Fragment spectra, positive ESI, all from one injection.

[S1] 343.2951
	240.2317	999 C15H30NO+
	241.2371	171
	224.1168	113
	183.1760	112
	116.0042	104
	109.0734	102
	159.0065	97
	95.0831	91
	99.0409	82
	81.0688	75 C6H9+
Assignment: The ion is C19H39N2O3+. (p = 0.99). RT 5.4 min.

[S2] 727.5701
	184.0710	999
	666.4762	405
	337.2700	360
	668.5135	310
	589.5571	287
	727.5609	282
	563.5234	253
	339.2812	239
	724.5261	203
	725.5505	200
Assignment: Lipid: SM 36:3;O2 (C41H79N2O6P, [M+H]+). RT 8.8 min.

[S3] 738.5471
	738.5493	999 C42H77NO7P+ precursor
	164.0095	332 C4H7NO4P+
	184.0717	257
	683.4828	160
	601.5206	145 C39H69O4+
	597.5073	127
	599.5012	127 C39H67O4+
	120.9680	124 C2H2O4P+
	139.1164	119
	597.4720	119
Assignment: [M+H]+ of PC O-34:5, C42H76NO7P (rule-based lipid annotation). RT 10.7 min.

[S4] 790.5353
	184.0727	999
	185.0792	171 C9H13O4+
	790.5347	117 C45H77NO8P+ precursor
	788.6151	88
	164.0074	88
	651.5201	87
	788.5001	65
	745.4745	60 C43H70O8P+ (loss of C2H7N)
	182.0176	58
	748.4910	56 C42H71NO8P+ (loss of C3H6)
Assignment: Best ion formula, uncertain: C45H77NO8P+. (p = 0.74). RT 11.4 min.

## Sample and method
Study organism: Homo sapiens
Mass spectrometer: maXis
Preparation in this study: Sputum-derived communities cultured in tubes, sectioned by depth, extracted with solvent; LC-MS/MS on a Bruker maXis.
Material: sputum culture section
Dataset: 3D WinCF Tubes
